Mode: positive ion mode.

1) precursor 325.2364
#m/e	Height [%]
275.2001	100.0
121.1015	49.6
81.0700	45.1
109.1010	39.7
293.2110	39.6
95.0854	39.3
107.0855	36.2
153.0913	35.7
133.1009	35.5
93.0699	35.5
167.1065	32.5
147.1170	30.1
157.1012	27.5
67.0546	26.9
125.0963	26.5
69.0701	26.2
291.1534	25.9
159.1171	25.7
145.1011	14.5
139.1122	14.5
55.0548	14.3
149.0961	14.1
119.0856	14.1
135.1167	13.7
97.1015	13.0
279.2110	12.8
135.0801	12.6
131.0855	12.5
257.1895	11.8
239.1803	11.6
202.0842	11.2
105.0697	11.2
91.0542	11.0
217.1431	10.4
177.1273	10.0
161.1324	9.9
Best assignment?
Ion formula C19H33O4+; adduct and structure open. Retention time: 297 s.
Assigned peaks: m/z 293.2110 C18H29O3+ (CH4O lost) | m/z 275.2001 C18H27O2+ (CH6O2 lost) | m/z 257.1895 C18H25O+ (CH8O3 lost) | m/z 239.1803 C18H23+ (CH10O4 lost) | m/z 217.1431 C11H21O4+ (C8H12 lost) | m/z 177.1273 C12H17O+ (C7H16O3 lost) | m/z 167.1065 C10H15O2+ (C9H18O2 lost) | m/z 161.1324 C12H17+ (C7H16O4 lost) | m/z 159.1171 C12H15+ (C7H18O4 lost) | m/z 157.1012 C12H13+ (C7H20O4 lost) | m/z 153.0913 C9H13O2+ (C10H20O2 lost) | m/z 149.0961 C10H13O+ (C9H20O3 lost) | m/z 147.1170 C11H15+ (C8H18O4 lost) | m/z 145.1011 C11H13+ (C8H20O4 lost) | m/z 139.1122 C9H15O+ (C10H18O3 lost) | m/z 135.1167 C10H15+ (C9H18O4 lost) | m/z 135.0801 C9H11O+ (C10H22O3 lost) | m/z 133.1009 C10H13+ (C9H20O4 lost) | m/z 131.0855 C10H11+ (C9H22O4 lost) | m/z 125.0963 C8H13O+ | m/z 121.1015 C9H13+ | m/z 119.0856 C9H11+ | m/z 109.1010 C8H13+ | m/z 107.0855 C8H11+ | m/z 105.0697 C8H9+ | m/z 97.1015 C7H13+ | m/z 95.0854 C7H11+ | m/z 93.0699 C7H9+ | m/z 91.0542 C7H7+ | m/z 81.0700 C6H9+ | m/z 69.0701 C5H9+ | m/z 67.0546 C5H7+ | m/z 55.0548 C4H7+

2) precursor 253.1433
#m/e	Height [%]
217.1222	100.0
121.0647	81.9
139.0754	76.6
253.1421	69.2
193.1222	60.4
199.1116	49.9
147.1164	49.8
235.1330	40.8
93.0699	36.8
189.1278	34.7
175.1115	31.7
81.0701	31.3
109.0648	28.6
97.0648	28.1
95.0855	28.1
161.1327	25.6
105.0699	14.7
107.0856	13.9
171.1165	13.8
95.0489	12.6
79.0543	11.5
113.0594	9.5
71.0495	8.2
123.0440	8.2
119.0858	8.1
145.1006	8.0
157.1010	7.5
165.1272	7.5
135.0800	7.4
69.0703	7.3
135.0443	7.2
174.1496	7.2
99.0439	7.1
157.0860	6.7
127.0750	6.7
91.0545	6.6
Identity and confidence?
Ion formula C14H21O4+; adduct and structure open. Retention time: 194 s.
Assigned peaks: m/z 253.1421 C14H21O4+ (precursor) | m/z 235.1330 C14H19O3+ (H2O lost) | m/z 217.1222 C14H17O2+ (2 H2O lost) | m/z 199.1116 C14H15O+ (3 H2O lost) | m/z 193.1222 C12H17O2+ (C2H4O2 lost) | m/z 189.1278 C13H17O+ (CH2O2 + H2O lost) | m/z 175.1115 C12H15O+ (C2H6O3 lost) | m/z 171.1165 C13H15+ (CH6O4 lost) | m/z 165.1272 C11H17O+ (C3H4O3 lost) | m/z 161.1327 C12H17+ (C2H4O4 lost) | m/z 157.1010 C12H13+ (C2H8O4 lost) | m/z 157.0860 C8H13O3+ (C6H8O lost) | m/z 147.1164 C11H15+ (C3H6O4 lost) | m/z 145.1006 C11H13+ (C3H8O4 lost) | m/z 139.0754 C8H11O2+ (C6H10O2 lost) | m/z 135.0800 C9H11O+ (C5H10O3 lost) | m/z 135.0443 C8H7O2+ (C6H14O2 lost) | m/z 127.0750 C7H11O2+ (C7H10O2 lost) | m/z 123.0440 C7H7O2+ (C7H14O2 lost) | m/z 121.0647 C8H9O+ (C6H12O3 lost) | m/z 119.0858 C9H11+ (C5H10O4 lost) | m/z 113.0594 C6H9O2+ (C8H12O2 lost) | m/z 109.0648 C7H9O+ (C7H12O3 lost) | m/z 107.0856 C8H11+ (C6H10O4 lost) | m/z 105.0699 C8H9+ (C6H12O4 lost) | m/z 99.0439 C5H7O2+ (C9H14O2 lost) | m/z 97.0648 C6H9O+ (C8H12O3 lost) | m/z 95.0855 C7H11+ (C7H10O4 lost) | m/z 95.0489 C6H7O+ (C8H14O3 lost) | m/z 93.0699 C7H9+ (C7H12O4 lost) | m/z 91.0545 C7H7+ (C7H14O4 lost) | m/z 81.0701 C6H9+ (C8H12O4 lost) | m/z 79.0543 C6H7+ (C8H14O4 lost) | m/z 71.0495 C4H7O+ (C10H14O3 lost) | m/z 69.0703 C5H9+ (C9H12O4 lost)

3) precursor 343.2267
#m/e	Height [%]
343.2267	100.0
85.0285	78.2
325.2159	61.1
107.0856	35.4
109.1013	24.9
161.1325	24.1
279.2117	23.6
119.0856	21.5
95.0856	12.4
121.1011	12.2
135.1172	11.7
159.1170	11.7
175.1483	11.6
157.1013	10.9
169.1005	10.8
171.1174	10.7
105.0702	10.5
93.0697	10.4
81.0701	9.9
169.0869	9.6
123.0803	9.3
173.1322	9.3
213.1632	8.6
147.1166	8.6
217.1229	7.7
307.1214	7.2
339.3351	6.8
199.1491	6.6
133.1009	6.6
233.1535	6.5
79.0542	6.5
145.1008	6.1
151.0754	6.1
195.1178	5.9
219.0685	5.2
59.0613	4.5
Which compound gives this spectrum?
Ion formula C22H31O3+; adduct and structure open. Retention time: 322 s.
Assigned peaks: m/z 343.2267 C22H31O3+ (precursor) | m/z 325.2159 C22H29O2+ (H2O lost) | m/z 279.2117 C21H27+ (CH2O2 + H2O lost) | m/z 233.1535 C15H21O2+ (C7H10O lost) | m/z 217.1229 C14H17O2+ (C8H14O lost) | m/z 213.1632 C16H21+ (C6H10O3 lost) | m/z 199.1491 C15H19+ (C7H12O3 lost) | m/z 195.1178 C15H15+ (C7H16O3 lost) | m/z 175.1483 C13H19+ (C9H12O3 lost) | m/z 173.1322 C13H17+ (C9H14O3 lost) | m/z 171.1174 C13H15+ (C9H16O3 lost) | m/z 169.1005 C13H13+ (C9H18O3 lost) | m/z 169.0869 C9H13O3+ (C13H18 lost) | m/z 161.1325 C12H17+ (C10H14O3 lost) | m/z 159.1170 C12H15+ (C10H16O3 lost) | m/z 157.1013 C12H13+ (C10H18O3 lost) | m/z 151.0754 C9H11O2+ (C13H20O lost) | m/z 147.1166 C11H15+ (C11H16O3 lost) | m/z 145.1008 C11H13+ (C11H18O3 lost) | m/z 135.1172 C10H15+ | m/z 133.1009 C10H13+ | m/z 123.0803 C8H11O+ | m/z 121.1011 C9H13+ | m/z 119.0856 C9H11+ | m/z 109.1013 C8H13+ | m/z 107.0856 C8H11+ | m/z 105.0702 C8H9+ | m/z 95.0856 C7H11+ | m/z 93.0697 C7H9+ | m/z 85.0285 C4H5O2+ | m/z 81.0701 C6H9+ | m/z 79.0542 C6H7+

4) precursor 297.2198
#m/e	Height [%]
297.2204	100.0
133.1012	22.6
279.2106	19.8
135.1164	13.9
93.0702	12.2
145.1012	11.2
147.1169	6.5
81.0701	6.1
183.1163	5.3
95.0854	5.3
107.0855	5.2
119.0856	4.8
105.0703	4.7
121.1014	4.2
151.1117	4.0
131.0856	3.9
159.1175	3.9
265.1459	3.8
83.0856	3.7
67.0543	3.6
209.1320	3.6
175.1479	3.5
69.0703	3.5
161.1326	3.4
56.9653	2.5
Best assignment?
Tentative composition C21H29O+. Retention time: 325 s.
Assigned peaks: m/z 297.2204 C21H29O+ (precursor) | m/z 279.2106 C21H27+ (H2O lost) | m/z 209.1320 C16H17+ (C5H12O lost) | m/z 183.1163 C14H15+ (C7H14O lost) | m/z 175.1479 C13H19+ (C8H10O lost) | m/z 161.1326 C12H17+ (C9H12O lost) | m/z 159.1175 C12H15+ (C9H14O lost) | m/z 151.1117 C10H15O+ (C11H14 lost) | m/z 147.1169 C11H15+ (C10H14O lost) | m/z 145.1012 C11H13+ (C10H16O lost) | m/z 135.1164 C10H15+ (C11H14O lost) | m/z 133.1012 C10H13+ (C11H16O lost) | m/z 131.0856 C10H11+ (C11H18O lost) | m/z 121.1014 C9H13+ (C12H16O lost) | m/z 119.0856 C9H11+ (C12H18O lost) | m/z 107.0855 C8H11+ (C13H18O lost) | m/z 105.0703 C8H9+ (C13H20O lost) | m/z 95.0854 C7H11+ | m/z 93.0702 C7H9+ | m/z 83.0856 C6H11+ | m/z 81.0701 C6H9+ | m/z 69.0703 C5H9+ | m/z 67.0543 C5H7+

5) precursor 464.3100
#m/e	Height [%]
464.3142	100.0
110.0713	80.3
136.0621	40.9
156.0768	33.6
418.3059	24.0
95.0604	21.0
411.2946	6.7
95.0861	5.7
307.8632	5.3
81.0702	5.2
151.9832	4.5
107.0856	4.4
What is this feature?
Ion formula C25H42N3O5+; adduct and structure open. Class: Carboxylic acids and derivatives. Retention time: 261 s.
Assigned peaks: m/z 464.3142 C25H42N3O5+ (precursor) | m/z 418.3059 C24H40N3O3+ (CH2O2 lost) | m/z 156.0768 C6H10N3O2+ | m/z 110.0713 C5H8N3+ | m/z 107.0856 C8H11+ | m/z 95.0861 C7H11+ | m/z 95.0604 C5H7N2+ | m/z 81.0702 C6H9+

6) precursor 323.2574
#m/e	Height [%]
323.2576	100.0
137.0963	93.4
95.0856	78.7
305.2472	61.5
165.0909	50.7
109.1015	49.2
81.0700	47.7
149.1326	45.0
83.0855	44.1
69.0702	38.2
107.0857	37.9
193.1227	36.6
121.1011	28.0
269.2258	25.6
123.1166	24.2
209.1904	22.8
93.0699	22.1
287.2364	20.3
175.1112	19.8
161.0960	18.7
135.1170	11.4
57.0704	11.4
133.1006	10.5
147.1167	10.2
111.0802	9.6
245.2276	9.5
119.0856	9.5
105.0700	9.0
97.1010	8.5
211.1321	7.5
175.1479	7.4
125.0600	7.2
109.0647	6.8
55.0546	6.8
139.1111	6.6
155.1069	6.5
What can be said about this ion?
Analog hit: FA 20:3 | [M+H]+ | delta +15.9949 | +O. Likely C20H34O3, observed as [M+H]+. The formula is firmer than the structure. Retention time: 328 s.
Assigned peaks: m/z 323.2576 C20H35O3+ (precursor) | m/z 305.2472 C20H33O2+ (H2O lost) | m/z 287.2364 C20H31O+ (2 H2O lost) | m/z 211.1321 C12H19O3+ (C8H16 lost) | m/z 193.1227 C12H17O2+ (C8H18O lost) | m/z 175.1479 C13H19+ (C7H16O3 lost) | m/z 175.1112 C12H15O+ (C8H20O2 lost) | m/z 165.0909 C10H13O2+ (C10H22O lost) | m/z 161.0960 C11H13O+ (C9H22O2 lost) | m/z 149.1326 C11H17+ (C9H18O3 lost) | m/z 147.1167 C11H15+ (C9H20O3 lost) | m/z 139.1111 C9H15O+ (C11H20O2 lost) | m/z 137.0963 C9H13O+ (C11H22O2 lost) | m/z 135.1170 C10H15+ (C10H20O3 lost) | m/z 133.1006 C10H13+ (C10H22O3 lost) | m/z 123.1166 C9H15+ | m/z 121.1011 C9H13+ | m/z 119.0856 C9H11+ | m/z 111.0802 C7H11O+ | m/z 109.1015 C8H13+ | m/z 109.0647 C7H9O+ | m/z 107.0857 C8H11+ | m/z 105.0700 C8H9+ | m/z 97.1010 C7H13+ | m/z 95.0856 C7H11+ | m/z 93.0699 C7H9+ | m/z 83.0855 C6H11+ | m/z 81.0700 C6H9+ | m/z 69.0702 C5H9+ | m/z 57.0704 C4H9+ | m/z 55.0546 C4H7+

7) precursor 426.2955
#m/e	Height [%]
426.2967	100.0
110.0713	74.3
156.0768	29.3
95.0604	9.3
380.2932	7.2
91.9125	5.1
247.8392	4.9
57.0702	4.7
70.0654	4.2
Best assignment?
Tentative composition C22H40N3O5+. Retention time: 226 s.
Assigned peaks: m/z 426.2967 C22H40N3O5+ (precursor) | m/z 156.0768 C6H10N3O2+ | m/z 110.0713 C5H8N3+ | m/z 95.0604 C5H7N2+ | m/z 70.0654 C4H8N+ | m/z 57.0702 C4H9+

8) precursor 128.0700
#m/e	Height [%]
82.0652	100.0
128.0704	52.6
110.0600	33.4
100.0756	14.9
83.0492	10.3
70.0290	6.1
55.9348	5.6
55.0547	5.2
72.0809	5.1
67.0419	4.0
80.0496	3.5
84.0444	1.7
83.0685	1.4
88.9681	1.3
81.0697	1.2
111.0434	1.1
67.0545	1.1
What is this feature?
Tentative: 2-Azabicyclo[2.1.1]hexane-1-carboxylic acid (C6H9NO2, [M+H]+), O=C(O)C12CC(CN1)C2, or a close isomer. Belongs to Carboxylic acids and derivatives. Retention time: 195 s.
Assigned peaks: m/z 128.0704 C6H10NO2+ (precursor) | m/z 110.0600 C6H8NO+ (H2O lost) | m/z 83.0492 C5H7O+ (CH3NO lost) | m/z 82.0652 C5H8N+ (CH2O2 lost) | m/z 80.0496 C5H6N+ (CH4O2 lost) | m/z 67.0545 C5H7+ (CH3NO2 lost) | m/z 55.0547 C4H7+ (C2H3NO2 lost)

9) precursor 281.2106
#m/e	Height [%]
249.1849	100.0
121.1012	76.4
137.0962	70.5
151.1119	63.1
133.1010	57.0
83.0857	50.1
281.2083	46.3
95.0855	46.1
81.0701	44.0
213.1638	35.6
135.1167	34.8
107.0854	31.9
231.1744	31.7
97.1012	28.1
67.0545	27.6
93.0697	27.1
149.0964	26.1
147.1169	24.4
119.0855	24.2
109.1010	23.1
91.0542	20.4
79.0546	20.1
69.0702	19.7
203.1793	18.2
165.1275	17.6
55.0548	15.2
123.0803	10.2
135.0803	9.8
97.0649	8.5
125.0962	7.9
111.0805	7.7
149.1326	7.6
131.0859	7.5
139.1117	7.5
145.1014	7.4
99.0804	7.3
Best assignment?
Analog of FA 18:3;O; mass difference -14.0157, -CH2. So [M+H]+ of C17H28O3. The scaffold is a hypothesis. Retention time: 312 s.
Assigned peaks: m/z 281.2083 C17H29O3+ (precursor) | m/z 165.1275 C11H17O+ (C6H12O2 lost) | m/z 151.1119 C10H15O+ (C7H14O2 lost) | m/z 149.1326 C11H17+ (C6H12O3 lost) | m/z 149.0964 C10H13O+ (C7H16O2 lost) | m/z 147.1169 C11H15+ (C6H14O3 lost) | m/z 145.1014 C11H13+ (C6H16O3 lost) | m/z 139.1117 C9H15O+ (C8H14O2 lost) | m/z 137.0962 C9H13O+ (C8H16O2 lost) | m/z 135.1167 C10H15+ (C7H14O3 lost) | m/z 133.1010 C10H13+ (C7H16O3 lost) | m/z 131.0859 C10H11+ (C7H18O3 lost) | m/z 125.0962 C8H13O+ (C9H16O2 lost) | m/z 123.0803 C8H11O+ (C9H18O2 lost) | m/z 121.1012 C9H13+ (C8H16O3 lost) | m/z 119.0855 C9H11+ (C8H18O3 lost) | m/z 111.0805 C7H11O+ (C10H18O2 lost) | m/z 109.1010 C8H13+ (C9H16O3 lost) | m/z 107.0854 C8H11+ (C9H18O3 lost) | m/z 99.0804 C6H11O+ (C11H18O2 lost) | m/z 97.1012 C7H13+ (C10H16O3 lost) | m/z 97.0649 C6H9O+ (C11H20O2 lost) | m/z 95.0855 C7H11+ (C10H18O3 lost) | m/z 93.0697 C7H9+ (C10H20O3 lost) | m/z 91.0542 C7H7+ (C10H22O3 lost) | m/z 83.0857 C6H11+ (C11H18O3 lost) | m/z 81.0701 C6H9+ | m/z 79.0546 C6H7+ | m/z 69.0702 C5H9+ | m/z 67.0545 C5H7+ | m/z 55.0548 C4H7+

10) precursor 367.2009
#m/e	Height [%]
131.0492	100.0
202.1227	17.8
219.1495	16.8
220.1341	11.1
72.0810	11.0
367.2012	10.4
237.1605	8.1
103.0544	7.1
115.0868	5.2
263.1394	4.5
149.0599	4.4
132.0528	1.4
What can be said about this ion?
C22H27N2O3+; most likely C22H26N2O3 as [M+H]+. No structure assigned. Retention time: 253 s.
Assigned peaks: m/z 367.2012 C22H27N2O3+ (precursor) | m/z 263.1394 C14H19N2O3+ (C8H8 lost) | m/z 237.1605 C13H21N2O2+ (C9H6O lost) | m/z 220.1341 C13H18NO2+ (C9H9NO lost) | m/z 219.1495 C13H19N2O+ (C9H8O2 lost) | m/z 202.1227 C13H16NO+ (C9H11NO2 lost) | m/z 149.0599 C9H9O2+ | m/z 131.0492 C9H7O+ | m/z 115.0868 C5H11N2O+ | m/z 103.0544 C8H7+ | m/z 72.0810 C4H10N+
Ranked candidates for C22H26N2O3 [M+H]+: O=C(C=Cc1ccccc1)NCCCCNC(=O)CCc1ccc(O)cc1 (in silico), p=0.13 | O=C(C=Cc1ccccc1)NCCCCNC(=O)C(O)Cc1ccccc1 (in silico), p=0.05 | not listed, p=0.82

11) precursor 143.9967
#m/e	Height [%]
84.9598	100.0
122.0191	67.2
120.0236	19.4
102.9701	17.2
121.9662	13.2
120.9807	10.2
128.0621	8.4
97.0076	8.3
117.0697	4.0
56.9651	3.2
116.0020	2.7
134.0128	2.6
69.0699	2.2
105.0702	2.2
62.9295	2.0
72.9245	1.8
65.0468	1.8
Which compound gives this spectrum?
No annotation. Retention time: 198 s.

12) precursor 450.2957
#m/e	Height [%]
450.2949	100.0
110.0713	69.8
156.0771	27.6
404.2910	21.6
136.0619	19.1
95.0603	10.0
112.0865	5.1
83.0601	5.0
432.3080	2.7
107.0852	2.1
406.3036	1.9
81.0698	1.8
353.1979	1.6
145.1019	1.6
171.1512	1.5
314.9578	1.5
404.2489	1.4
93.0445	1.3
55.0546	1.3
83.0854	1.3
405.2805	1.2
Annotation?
C24H40N3O5+; most likely C24H39N3O5 as [M+H]+. No structure assigned. Class: Carboxylic acids and derivatives. Retention time: 232 s.
Assigned peaks: m/z 450.2949 C24H40N3O5+ (precursor) | m/z 404.2910 C23H38N3O3+ (CH2O2 lost) | m/z 156.0771 C6H10N3O2+ | m/z 112.0865 C5H10N3+ | m/z 110.0713 C5H8N3+ | m/z 95.0603 C5H7N2+ | m/z 83.0601 C4H7N2+

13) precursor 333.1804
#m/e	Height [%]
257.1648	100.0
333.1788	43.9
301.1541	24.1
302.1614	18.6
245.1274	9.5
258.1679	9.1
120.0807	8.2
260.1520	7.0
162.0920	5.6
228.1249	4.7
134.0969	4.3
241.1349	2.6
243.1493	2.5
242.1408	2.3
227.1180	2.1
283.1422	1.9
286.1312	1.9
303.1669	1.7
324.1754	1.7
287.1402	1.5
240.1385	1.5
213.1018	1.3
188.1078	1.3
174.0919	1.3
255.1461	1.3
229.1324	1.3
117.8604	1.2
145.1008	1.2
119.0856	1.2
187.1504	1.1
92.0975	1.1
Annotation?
C18H25N2O4+; most likely C18H24N2O4 as [M+H]+. No structure assigned. Retention time: 232 s.
Assigned peaks: m/z 333.1788 C18H25N2O4+ (precursor) | m/z 302.1614 C17H22N2O3+• | m/z 301.1541 C17H21N2O3+ (CH4O lost) | m/z 257.1648 C16H21N2O+ (C2H4O3 lost) | m/z 162.0920 C10H12NO+ (C8H13NO3 lost) | m/z 134.0969 C9H12N+ (C9H13NO4 lost) | m/z 120.0807 C8H10N+

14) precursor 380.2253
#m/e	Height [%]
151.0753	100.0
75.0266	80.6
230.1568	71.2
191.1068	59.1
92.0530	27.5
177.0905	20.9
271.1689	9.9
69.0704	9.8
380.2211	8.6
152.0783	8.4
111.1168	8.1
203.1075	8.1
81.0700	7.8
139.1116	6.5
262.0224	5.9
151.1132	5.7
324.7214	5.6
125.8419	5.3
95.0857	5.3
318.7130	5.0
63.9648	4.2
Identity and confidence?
C21H34NO3S+; most likely C21H33NO3S as [M+H]+. No structure assigned. Class: Benzopyrans. Retention time: 324 s.
Assigned peaks: m/z 380.2211 C21H34NO3S+ (precursor) | m/z 271.1689 C18H23O2+ (C3H11NOS lost) | m/z 230.1568 C12H24NOS+ (C9H10O2 lost) | m/z 203.1075 C13H15O2+ (C8H19NOS lost) | m/z 191.1068 C12H15O2+ (C9H19NOS lost) | m/z 177.0905 C11H13O2+ | m/z 151.0753 C9H11O2+ | m/z 139.1116 C9H15O+ | m/z 111.1168 C8H15+ | m/z 95.0857 C7H11+ | m/z 92.0530 C3H10NS+ | m/z 81.0700 C6H9+ | m/z 75.0266 C3H7S+ | m/z 69.0704 C5H9+
Ranked candidates for C21H33NO3S [M+H]+: CSCCNC(=O)C(C)CCCC1(C)CCc2cc(O)c(C)c(C)c2O1 (in silico), p=0.21 | not listed, p=0.79

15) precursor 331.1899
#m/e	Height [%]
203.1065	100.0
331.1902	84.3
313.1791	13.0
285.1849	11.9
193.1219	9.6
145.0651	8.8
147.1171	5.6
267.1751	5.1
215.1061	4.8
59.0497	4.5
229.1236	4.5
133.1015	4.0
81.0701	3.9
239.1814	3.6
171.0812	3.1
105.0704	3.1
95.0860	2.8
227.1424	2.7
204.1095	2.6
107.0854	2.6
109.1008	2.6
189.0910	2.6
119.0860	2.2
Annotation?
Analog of 1,4a-dimethyl-9-oxo-7-propan-2-yl-3,4,10,10a-tetrahydro-2H-phenanthrene-1-carboxylic acid (CC(C)c1ccc2c(c1)C(=O)CC1C(C)(C(=O)O)CCCC21C); mass difference +15.9949, +O. Ion C20H27O4+, neutral C20H26O4. The formula is firmer than the structure. Retention time: 277 s.
Assigned peaks: m/z 331.1902 C20H27O4+ (precursor) | m/z 285.1849 C19H25O2+ (CH2O2 lost) | m/z 267.1751 C19H23O+ (CH2O2 + H2O lost) | m/z 227.1424 C16H19O+ (C4H8O3 lost) | m/z 215.1061 C14H15O2+ (C6H12O2 lost) | m/z 203.1065 C13H15O2+ (C7H12O2 lost) | m/z 189.0910 C12H13O2+ (C8H14O2 lost) | m/z 171.0812 C12H11O+ (C8H16O3 lost) | m/z 147.1171 C11H15+ (C9H12O4 lost) | m/z 145.0651 C10H9O+ (C10H18O3 lost) | m/z 107.0854 C8H11+

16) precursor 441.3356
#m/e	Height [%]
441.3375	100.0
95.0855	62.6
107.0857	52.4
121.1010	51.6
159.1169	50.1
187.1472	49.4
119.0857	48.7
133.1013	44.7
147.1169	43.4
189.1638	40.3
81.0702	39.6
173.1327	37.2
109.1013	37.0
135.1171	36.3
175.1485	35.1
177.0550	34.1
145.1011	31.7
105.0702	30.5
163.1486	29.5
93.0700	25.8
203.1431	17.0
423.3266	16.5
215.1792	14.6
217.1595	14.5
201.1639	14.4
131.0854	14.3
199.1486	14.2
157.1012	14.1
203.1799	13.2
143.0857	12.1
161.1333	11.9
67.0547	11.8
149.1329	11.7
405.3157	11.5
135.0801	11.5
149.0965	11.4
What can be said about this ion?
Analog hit: Asiatic Acid | CC1CCC2(C(=O)O)CCC3(C)C(=CCC4C5(C)CC(O)C(O)C(C)(CO)C5CCC43C)C2C1C | [M+H-H2O]+ | delta -30.0106 | -CH2O. That gives C29H45O3+. The formula is firmer than the structure. Retention time: 261 s.
Assigned peaks: m/z 441.3375 C29H45O3+ (precursor) | m/z 423.3266 C29H43O2+ (H2O lost) | m/z 405.3157 C29H41O+ (2 H2O lost) | m/z 217.1595 C15H21O+ | m/z 215.1792 C16H23+ | m/z 203.1799 C15H23+ | m/z 201.1639 C15H21+ | m/z 199.1486 C15H19+ | m/z 189.1638 C14H21+ | m/z 187.1472 C14H19+ | m/z 175.1485 C13H19+ | m/z 173.1327 C13H17+ | m/z 163.1486 C12H19+ | m/z 161.1333 C12H17+ | m/z 159.1169 C12H15+ | m/z 157.1012 C12H13+ | m/z 149.1329 C11H17+ | m/z 147.1169 C11H15+ | m/z 145.1011 C11H13+ | m/z 143.0857 C11H11+ | m/z 135.1171 C10H15+ | m/z 133.1013 C10H13+ | m/z 131.0854 C10H11+ | m/z 121.1010 C9H13+ | m/z 119.0857 C9H11+ | m/z 109.1013 C8H13+ | m/z 107.0857 C8H11+ | m/z 105.0702 C8H9+ | m/z 95.0855 C7H11+ | m/z 93.0700 C7H9+ | m/z 81.0702 C6H9+ | m/z 67.0547 C5H7+

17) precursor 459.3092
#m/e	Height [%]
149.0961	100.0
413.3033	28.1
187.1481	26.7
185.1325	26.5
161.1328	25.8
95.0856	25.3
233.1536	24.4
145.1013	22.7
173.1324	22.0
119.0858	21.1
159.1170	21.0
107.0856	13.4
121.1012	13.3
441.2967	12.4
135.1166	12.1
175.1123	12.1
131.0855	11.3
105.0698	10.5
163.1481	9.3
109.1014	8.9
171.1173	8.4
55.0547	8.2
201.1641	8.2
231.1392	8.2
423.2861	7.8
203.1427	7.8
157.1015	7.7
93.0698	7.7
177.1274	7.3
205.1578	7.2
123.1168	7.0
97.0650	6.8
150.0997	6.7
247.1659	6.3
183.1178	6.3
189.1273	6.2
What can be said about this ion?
Ion formula C28H43O5+; adduct and structure open. Retention time: 276 s.
Assigned peaks: m/z 413.3033 C27H41O3+ (CH2O2 lost) | m/z 233.1536 C15H21O2+ | m/z 205.1578 C14H21O+ | m/z 203.1427 C14H19O+ | m/z 201.1641 C15H21+ | m/z 189.1273 C13H17O+ | m/z 187.1481 C14H19+ | m/z 185.1325 C14H17+ | m/z 183.1178 C14H15+ | m/z 177.1274 C12H17O+ | m/z 175.1123 C12H15O+ | m/z 173.1324 C13H17+ | m/z 171.1173 C13H15+ | m/z 163.1481 C12H19+ | m/z 161.1328 C12H17+ | m/z 159.1170 C12H15+ | m/z 157.1015 C12H13+ | m/z 149.0961 C10H13O+ | m/z 145.1013 C11H13+ | m/z 135.1166 C10H15+ | m/z 131.0855 C10H11+ | m/z 123.1168 C9H15+ | m/z 121.1012 C9H13+ | m/z 119.0858 C9H11+ | m/z 109.1014 C8H13+ | m/z 107.0856 C8H11+ | m/z 105.0698 C8H9+ | m/z 97.0650 C6H9O+ | m/z 95.0856 C7H11+ | m/z 93.0698 C7H9+ | m/z 55.0547 C4H7+

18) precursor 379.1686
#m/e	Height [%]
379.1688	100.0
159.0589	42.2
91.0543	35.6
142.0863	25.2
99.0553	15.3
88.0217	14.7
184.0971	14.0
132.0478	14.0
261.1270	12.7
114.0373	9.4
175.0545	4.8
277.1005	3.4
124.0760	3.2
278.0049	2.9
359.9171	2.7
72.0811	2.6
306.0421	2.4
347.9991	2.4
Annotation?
Ion formula C19H27N2O4S+; adduct and structure open. Retention time: 233 s.
Assigned peaks: m/z 379.1688 C19H27N2O4S+ (precursor) | m/z 277.1005 C14H17N2O2S+ (C5H10O2 lost) | m/z 261.1270 C11H21N2O3S+ (C8H6O lost) | m/z 184.0971 C9H14NO3+ (C10H13NOS lost) | m/z 159.0589 C6H11N2OS+ | m/z 142.0863 C7H12NO2+ | m/z 132.0478 C5H10NOS+ | m/z 124.0760 C7H10NO+ | m/z 114.0373 C5H8NS+ | m/z 99.0553 C4H7N2O+ | m/z 91.0543 C7H7+ | m/z 88.0217 C3H6NS+ | m/z 72.0811 C4H10N+
Ranked candidates for C19H28N2O5S [M+H-H2O]+: CC(C)(CO)C(O)C(=O)NCCC(=O)NCCSC(=O)Cc1ccccc1 (in silico), p=0.13 | not listed, p=0.87

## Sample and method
Source: Mus musculus
Acquired on: Q Exactive
Material: feces
Treatment: vehicle (borate-buffered saline)
Setting: normal light:dark cycle
Time: day -1
Social defeat: SD
Method: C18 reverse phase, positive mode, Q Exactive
Strain: C57BL/6N
Latitude and longitude as deposited: 40.10 N, 107.25 W
Study: ONR Primary - Stool
